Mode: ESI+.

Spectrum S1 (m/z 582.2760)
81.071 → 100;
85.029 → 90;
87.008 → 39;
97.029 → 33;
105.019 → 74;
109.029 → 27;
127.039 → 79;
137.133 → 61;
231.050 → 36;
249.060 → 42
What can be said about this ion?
Ion C25H44NO14+, likely [M+NH4]+ of C25H40O14; structure open. Energy setting: 27.5.
Annotated peaks: 81.071 C6H9+ | 85.029 C4H5O2+ | 87.008 C3H3O3+ | 97.029 C5H5O2+ | 105.019 C3H5O4+ | 109.029 C6H5O2+ | 127.039 C6H7O3+ | 137.133 C10H17+ | 231.050 C9H11O7+ | 249.060 C9H13O8+

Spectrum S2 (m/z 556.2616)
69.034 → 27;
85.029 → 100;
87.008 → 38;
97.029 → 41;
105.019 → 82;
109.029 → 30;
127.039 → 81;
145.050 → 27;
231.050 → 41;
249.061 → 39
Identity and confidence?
Ion C23H42NO14+, likely [M+NH4]+ of C23H38O14; structure open. Energy setting: 27.5.
Annotated peaks: 69.034 C4H5O+ | 85.029 C4H5O2+ | 87.008 C3H3O3+ | 97.029 C5H5O2+ | 105.019 C3H5O4+ | 109.029 C6H5O2+ | 127.039 C6H7O3+ | 145.050 C6H9O4+ | 231.050 C9H11O7+ | 249.061 C9H13O8+

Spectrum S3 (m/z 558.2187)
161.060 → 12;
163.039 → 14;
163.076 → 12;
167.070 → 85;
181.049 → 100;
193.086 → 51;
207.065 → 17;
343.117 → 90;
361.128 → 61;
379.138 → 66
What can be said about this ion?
Ion C25H36NO13+, likely [M+NH4]+ of C25H32O13; structure open. Energy setting: 27.5.
Annotated peaks: 161.060 C10H9O2+ | 163.039 C9H7O3+ | 163.076 C10H11O2+ | 167.070 C9H11O3+ | 181.049 C9H9O4+ | 193.086 C11H13O3+ | 207.065 C11H11O4+ | 361.128 C19H21O7+ | 379.138 C19H23O8+

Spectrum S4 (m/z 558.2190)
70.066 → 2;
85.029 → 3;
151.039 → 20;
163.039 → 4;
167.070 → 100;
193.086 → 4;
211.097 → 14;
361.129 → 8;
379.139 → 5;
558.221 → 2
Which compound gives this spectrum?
Ion C25H36NO13+, likely [M+NH4]+ of C25H32O13; structure open. Energy setting: 27.5.
Annotated peaks: 151.039 C8H7O3+ | 167.070 C9H11O3+ | 193.086 C11H13O3+ | 211.097 C11H15O4+ | 361.129 C19H21O7+ | 379.139 C19H23O8+ | 558.221 C25H36NO13+ (precursor)

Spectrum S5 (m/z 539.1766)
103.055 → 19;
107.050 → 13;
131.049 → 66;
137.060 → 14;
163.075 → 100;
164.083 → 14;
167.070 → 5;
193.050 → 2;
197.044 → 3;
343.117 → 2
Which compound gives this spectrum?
Ion formula probably C25H31O13+. Energy setting: 27.5.
Annotated peaks: 103.055 C8H7+ | 107.050 C7H7O+ | 131.049 C9H7O+ | 137.060 C8H9O2+ | 163.075 C10H11O2+ | 164.083 C10H12O2+• | 167.070 C9H11O3+

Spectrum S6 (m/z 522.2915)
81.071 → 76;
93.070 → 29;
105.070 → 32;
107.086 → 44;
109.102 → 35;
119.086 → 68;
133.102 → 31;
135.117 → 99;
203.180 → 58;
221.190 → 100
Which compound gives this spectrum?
Ion C24H44NO11+, likely [M+NH4]+ of C24H40O11; structure open. Energy setting: 27.5.
Annotated peaks: 81.071 C6H9+ | 93.070 C7H9+ | 105.070 C8H9+ | 107.086 C8H11+ | 109.102 C8H13+ | 119.086 C9H11+ | 133.102 C10H13+ | 135.117 C10H15+ | 203.180 C15H23+ | 221.190 C15H25O+

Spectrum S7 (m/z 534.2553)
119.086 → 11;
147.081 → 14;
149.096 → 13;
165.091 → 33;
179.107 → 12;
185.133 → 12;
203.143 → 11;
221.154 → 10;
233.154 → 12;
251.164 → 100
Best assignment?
Ion C24H40NO12+, likely [M+NH4]+ of C24H36O12; structure open. Energy setting: 27.5.
Annotated peaks: 119.086 C9H11+ | 147.081 C10H11O+ | 149.096 C10H13O+ | 165.091 C10H13O2+ | 179.107 C11H15O2+ | 185.133 C14H17+ | 203.143 C14H19O+ | 221.154 C14H21O2+ | 233.154 C15H21O2+ | 251.164 C15H23O3+

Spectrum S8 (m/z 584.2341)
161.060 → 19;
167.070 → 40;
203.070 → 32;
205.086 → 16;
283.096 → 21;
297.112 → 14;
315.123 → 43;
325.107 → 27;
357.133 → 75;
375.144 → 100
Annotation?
Ion C27H38NO13+, likely [M+NH4]+ of C27H34O13; structure open. Energy setting: 27.5.
Annotated peaks: 161.060 C10H9O2+ | 167.070 C9H11O3+ | 203.070 C12H11O3+ | 205.086 C12H13O3+ | 283.096 C17H15O4+ | 297.112 C18H17O4+ | 315.123 C18H19O5+ | 357.133 C20H21O6+ | 375.144 C20H23O7+

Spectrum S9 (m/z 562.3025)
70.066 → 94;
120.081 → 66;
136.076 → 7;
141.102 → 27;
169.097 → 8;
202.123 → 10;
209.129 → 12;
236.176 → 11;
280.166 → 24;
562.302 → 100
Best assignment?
Composition C31H40N5O5+; not identified further. Class: Carboxylic acids and derivatives. Energy setting: 27.5.
Annotated peaks: 70.066 C4H8N+ | 120.081 C8H10N+ | 136.076 C8H10NO+ | 141.102 C7H13N2O+ | 169.097 C8H13N2O2+ | 202.123 C13H16NO+ | 209.129 C11H17N2O2+ | 236.176 C13H22N3O+ | 280.166 C14H22N3O3+ | 562.302 C31H40N5O5+ (precursor)

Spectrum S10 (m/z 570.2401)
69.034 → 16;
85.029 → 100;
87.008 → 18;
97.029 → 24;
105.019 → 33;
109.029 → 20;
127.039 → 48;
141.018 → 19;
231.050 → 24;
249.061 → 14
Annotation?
Ion C23H40NO15+, likely [M+NH4]+ of C23H36O15; structure open. Energy setting: 27.5.
Annotated peaks: 69.034 C4H5O+ | 85.029 C4H5O2+ | 87.008 C3H3O3+ | 97.029 C5H5O2+ | 105.019 C3H5O4+ | 109.029 C6H5O2+ | 127.039 C6H7O3+ | 141.018 C6H5O4+ | 231.050 C9H11O7+ | 249.061 C9H13O8+

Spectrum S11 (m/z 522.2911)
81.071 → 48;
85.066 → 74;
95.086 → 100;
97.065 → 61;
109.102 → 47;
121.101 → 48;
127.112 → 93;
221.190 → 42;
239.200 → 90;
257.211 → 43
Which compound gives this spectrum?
Ion C24H44NO11+, likely [M+NH4]+ of C24H40O11; structure open. Energy setting: 27.5.
Annotated peaks: 81.071 C6H9+ | 85.066 C5H9O+ | 95.086 C7H11+ | 97.065 C6H9O+ | 109.102 C8H13+ | 121.101 C9H13+ | 127.112 C8H15O+ | 221.190 C15H25O+ | 239.200 C15H27O2+ | 257.211 C15H29O3+

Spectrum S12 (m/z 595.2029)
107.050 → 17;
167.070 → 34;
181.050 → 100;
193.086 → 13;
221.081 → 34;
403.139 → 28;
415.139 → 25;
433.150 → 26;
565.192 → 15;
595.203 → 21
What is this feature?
Composition C28H35O14+; not identified further. Class: Lignan glycosides. Energy setting: 27.5.
Annotated peaks: 107.050 C7H7O+ | 167.070 C9H11O3+ | 181.050 C9H9O4+ | 193.086 C11H13O3+ | 221.081 C12H13O4+ | 403.139 C21H23O8+ | 415.139 C22H23O8+ | 433.150 C22H25O9+ | 565.192 C27H33O13+ (CH2O lost) | 595.203 C28H35O14+ (precursor)

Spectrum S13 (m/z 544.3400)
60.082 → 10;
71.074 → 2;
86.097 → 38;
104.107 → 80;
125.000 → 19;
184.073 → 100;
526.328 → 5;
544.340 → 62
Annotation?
Level 3: LPC 20:4 | C28H50NO7P | [M+H]+. Energy setting: 27.5.
Annotated peaks: 60.082 C3H10N+ | 86.097 C5H12N+ | 104.107 C5H14NO+ | 125.000 C2H6O4P+ | 184.073 C5H15NO4P+ | 544.340 C28H51NO7P+ (precursor)

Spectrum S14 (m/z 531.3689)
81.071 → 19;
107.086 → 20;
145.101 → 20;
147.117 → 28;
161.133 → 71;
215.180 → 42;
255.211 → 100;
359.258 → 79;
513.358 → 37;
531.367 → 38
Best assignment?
Composition C32H51O6+; not identified further. Energy setting: 27.5.
Annotated peaks: 81.071 C6H9+ | 107.086 C8H11+ | 145.101 C11H13+ | 147.117 C11H15+ | 161.133 C12H17+ | 215.180 C16H23+ | 255.211 C19H27+ | 359.258 C23H35O3+ | 513.358 C32H49O5+ (H2O lost) | 531.367 C32H51O6+ (precursor)

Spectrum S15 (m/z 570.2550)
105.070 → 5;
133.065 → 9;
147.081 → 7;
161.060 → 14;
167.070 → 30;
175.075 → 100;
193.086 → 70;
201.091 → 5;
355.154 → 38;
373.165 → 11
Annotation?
Ion C27H40NO12+, likely [M+NH4]+ of C27H36O12; structure open. Energy setting: 27.5.
Annotated peaks: 105.070 C8H9+ | 133.065 C9H9O+ | 147.081 C10H11O+ | 161.060 C10H9O2+ | 167.070 C9H11O3+ | 175.075 C11H11O2+ | 193.086 C11H13O3+ | 201.091 C13H13O2+ | 373.165 C21H25O6+

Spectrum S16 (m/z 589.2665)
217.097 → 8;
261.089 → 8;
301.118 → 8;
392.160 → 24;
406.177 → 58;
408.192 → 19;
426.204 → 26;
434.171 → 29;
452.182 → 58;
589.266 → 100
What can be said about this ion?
Ion C32H37N4O7+, likely [M+H]+ of C32H36N4O7; structure open. Energy setting: 27.5.
Annotated peaks: 217.097 C12H13N2O2+ | 301.118 C16H17N2O4+ | 392.160 C22H22N3O4+ | 406.177 C23H24N3O4+ | 408.192 C23H26N3O4+ | 426.204 C23H28N3O5+ | 434.171 C24H24N3O5+ | 452.182 C24H26N3O6+ | 589.266 C32H37N4O7+ (precursor)

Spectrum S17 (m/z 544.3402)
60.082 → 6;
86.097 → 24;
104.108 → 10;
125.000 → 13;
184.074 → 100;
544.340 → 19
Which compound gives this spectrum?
LPC 20:4, C28H50NO7P, [M+H]+; lysophosphatidylcholine by its class-specific fragments. Energy setting: 27.5.
Annotated peaks: 60.082 C3H10N+ | 86.097 C5H12N+ | 104.108 C5H14NO+ | 125.000 C2H6O4P+ | 184.074 C5H15NO4P+ | 544.340 C28H51NO7P+ (precursor)

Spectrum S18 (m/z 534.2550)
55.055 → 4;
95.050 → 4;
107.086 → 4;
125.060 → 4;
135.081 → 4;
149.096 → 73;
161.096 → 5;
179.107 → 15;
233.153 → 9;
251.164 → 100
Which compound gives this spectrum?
Ion C24H40NO12+, likely [M+NH4]+ of C24H36O12; structure open. Class: Prenol lipids. Energy setting: 27.5.
Annotated peaks: 55.055 C4H7+ | 125.060 C7H9O2+ | 135.081 C9H11O+ | 149.096 C10H13O+ | 161.096 C11H13O+ | 179.107 C11H15O2+ | 233.153 C15H21O2+ | 251.164 C15H23O3+

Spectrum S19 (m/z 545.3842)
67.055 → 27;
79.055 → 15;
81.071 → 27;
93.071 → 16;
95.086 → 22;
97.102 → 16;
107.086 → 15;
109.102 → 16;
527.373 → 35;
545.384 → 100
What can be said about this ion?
Composition C33H53O6+; not identified further. Energy setting: 27.5.
Annotated peaks: 67.055 C5H7+ | 79.055 C6H7+ | 81.071 C6H9+ | 93.071 C7H9+ | 95.086 C7H11+ | 97.102 C7H13+ | 107.086 C8H11+ | 109.102 C8H13+ | 527.373 C33H51O5+ (H2O lost) | 545.384 C33H53O6+ (precursor)

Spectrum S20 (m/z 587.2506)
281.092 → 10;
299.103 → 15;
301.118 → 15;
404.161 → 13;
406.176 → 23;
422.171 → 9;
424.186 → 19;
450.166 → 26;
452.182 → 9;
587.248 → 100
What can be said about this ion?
Ion C32H35N4O7+, likely [M+H]+ of C32H34N4O7; structure open. Energy setting: 27.5.
Annotated peaks: 281.092 C16H13N2O3+ | 299.103 C16H15N2O4+ | 301.118 C16H17N2O4+ | 404.161 C23H22N3O4+ | 406.176 C23H24N3O4+ | 422.171 C23H24N3O5+ | 424.186 C23H26N3O5+ | 450.166 C24H24N3O6+ | 452.182 C24H26N3O6+ | 587.248 C32H35N4O7+ (precursor)

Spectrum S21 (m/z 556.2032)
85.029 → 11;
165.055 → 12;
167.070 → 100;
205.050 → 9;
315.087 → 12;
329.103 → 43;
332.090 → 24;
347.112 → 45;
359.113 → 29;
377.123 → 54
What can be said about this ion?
Ion C25H34NO13+, likely [M+NH4]+ of C25H30O13; structure open. Energy setting: 27.5.
Annotated peaks: 85.029 C4H5O2+ | 165.055 C9H9O3+ | 167.070 C9H11O3+ | 205.050 C11H9O4+ | 315.087 C17H15O6+ | 329.103 C18H17O6+ | 332.090 C17H16O7+• | 347.112 C18H19O7+ | 359.113 C19H19O7+ | 377.123 C19H21O8+

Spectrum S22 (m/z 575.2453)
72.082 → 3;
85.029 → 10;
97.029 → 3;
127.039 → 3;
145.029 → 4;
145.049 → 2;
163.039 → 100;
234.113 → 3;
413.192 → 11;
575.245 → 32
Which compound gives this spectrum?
Ion C25H39N2O13+, likely [M+H]+ of C25H38N2O13; structure open. Class: Organooxygen compounds. Energy setting: 27.5.
Annotated peaks: 85.029 C4H5O2+ | 145.029 C9H5O2+ | 163.039 C9H7O3+ | 413.192 C19H29N2O8+ | 575.245 C25H39N2O13+ (precursor)

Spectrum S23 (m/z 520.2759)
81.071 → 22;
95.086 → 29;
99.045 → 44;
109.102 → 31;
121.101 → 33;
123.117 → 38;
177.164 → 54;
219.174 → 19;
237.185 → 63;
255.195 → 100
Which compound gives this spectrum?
Ion C24H42NO11+, likely [M+NH4]+ of C24H38O11; structure open. Energy setting: 27.5.
Annotated peaks: 81.071 C6H9+ | 95.086 C7H11+ | 99.045 C5H7O2+ | 109.102 C8H13+ | 121.101 C9H13+ | 123.117 C9H15+ | 177.164 C13H21+ | 219.174 C15H23O+ | 237.185 C15H25O2+ | 255.195 C15H27O3+

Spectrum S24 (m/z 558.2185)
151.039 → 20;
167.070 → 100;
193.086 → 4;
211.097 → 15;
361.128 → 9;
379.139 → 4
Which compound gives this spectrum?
Ion C25H36NO13+, likely [M+NH4]+ of C25H32O13; structure open. Energy setting: 27.5.
Annotated peaks: 151.039 C8H7O3+ | 167.070 C9H11O3+ | 193.086 C11H13O3+ | 211.097 C11H15O4+ | 361.128 C19H21O7+ | 379.139 C19H23O8+

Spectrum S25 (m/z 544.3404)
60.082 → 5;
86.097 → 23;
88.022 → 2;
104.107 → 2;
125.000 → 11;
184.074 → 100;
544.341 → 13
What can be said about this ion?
[M+H]+ of LPC 20:4, C28H50NO7P (rule-based lipid annotation). The chain is known only by its carbons and double bonds. Energy setting: 27.5.
Annotated peaks: 60.082 C3H10N+ | 86.097 C5H12N+ | 125.000 C2H6O4P+ | 184.074 C5H15NO4P+ | 544.341 C28H51NO7P+ (precursor)

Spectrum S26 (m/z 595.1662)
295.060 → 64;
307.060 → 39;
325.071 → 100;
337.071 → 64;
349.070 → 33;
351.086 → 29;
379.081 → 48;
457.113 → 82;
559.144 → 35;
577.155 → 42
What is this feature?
[M+H]+ of Vicenin 2 (C27H30O15); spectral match. O=c1cc(-c2ccc(O)cc2)oc2c(C3OC(CO)C(O)C(O)C3O)c(O)c(C3OC(CO)C(O)C(O)C3O)c(O)c12 Could also be 5,7-dihydroxy-3-(4-hydroxyphenyl)-6,8-bis[3,4,5-trihydroxy-6-(hydroxymethyl)oxan-2-yl]chromen-4-one (O=c1c(-c2ccc(O)cc2)coc2c(C3OC(CO)C(O)C(O)C3O)c(O)c(C3OC(CO)C(O)C(O)C3O)c(O)c12). (Flavonoids). Energy setting: 27.5.
Annotated peaks: 295.060 C17H11O5+ | 307.060 C18H11O5+ | 325.071 C18H13O6+ | 337.071 C19H13O6+ | 351.086 C20H15O6+ | 457.113 C23H21O10+ | 559.144 C27H27O13+ (2 H2O lost) | 577.155 C27H29O14+ (H2O lost)

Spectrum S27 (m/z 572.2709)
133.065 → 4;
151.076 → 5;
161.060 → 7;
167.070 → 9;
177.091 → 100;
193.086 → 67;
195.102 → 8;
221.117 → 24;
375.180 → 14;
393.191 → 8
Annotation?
Ion C27H42NO12+, likely [M+NH4]+ of C27H38O12; structure open. Energy setting: 27.5.
Annotated peaks: 151.076 C9H11O2+ | 161.060 C10H9O2+ | 167.070 C9H11O3+ | 177.091 C11H13O2+ | 193.086 C11H13O3+ | 195.102 C11H15O3+ | 221.117 C13H17O3+ | 375.180 C21H27O6+ | 393.191 C21H29O7+

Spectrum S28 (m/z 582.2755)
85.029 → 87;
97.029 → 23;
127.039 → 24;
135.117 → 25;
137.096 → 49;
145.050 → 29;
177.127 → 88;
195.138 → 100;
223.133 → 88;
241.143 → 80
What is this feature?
Ion C25H44NO14+, likely [M+NH4]+ of C25H40O14; structure open. Energy setting: 27.5.
Annotated peaks: 85.029 C4H5O2+ | 97.029 C5H5O2+ | 127.039 C6H7O3+ | 135.117 C10H15+ | 137.096 C9H13O+ | 145.050 C6H9O4+ | 177.127 C12H17O+ | 195.138 C12H19O2+ | 223.133 C13H19O3+ | 241.143 C13H21O4+

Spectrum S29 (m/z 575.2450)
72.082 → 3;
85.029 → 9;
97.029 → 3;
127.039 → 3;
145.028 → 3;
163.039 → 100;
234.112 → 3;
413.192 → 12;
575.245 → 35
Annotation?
Ion C25H39N2O13+, likely [M+H]+ of C25H38N2O13; structure open. Class: Organooxygen compounds. Energy setting: 27.5.
Annotated peaks: 85.029 C4H5O2+ | 163.039 C9H7O3+ | 413.192 C19H29N2O8+ | 575.245 C25H39N2O13+ (precursor)

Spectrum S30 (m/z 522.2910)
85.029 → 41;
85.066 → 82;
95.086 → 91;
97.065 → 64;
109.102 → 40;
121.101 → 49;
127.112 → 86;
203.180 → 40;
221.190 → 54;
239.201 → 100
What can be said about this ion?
Ion C24H44NO11+, likely [M+NH4]+ of C24H40O11; structure open. Energy setting: 27.5.
Annotated peaks: 85.029 C4H5O2+ | 85.066 C5H9O+ | 95.086 C7H11+ | 97.065 C6H9O+ | 109.102 C8H13+ | 121.101 C9H13+ | 127.112 C8H15O+ | 203.180 C15H23+ | 221.190 C15H25O+ | 239.201 C15H27O2+

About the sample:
Organism listed for the study: Selaginella moellendorffii
Instrument: Q Exactive
Dataset: Reference metabolome of Selaginella moellendorffii, several tissues, redundant spectra removed
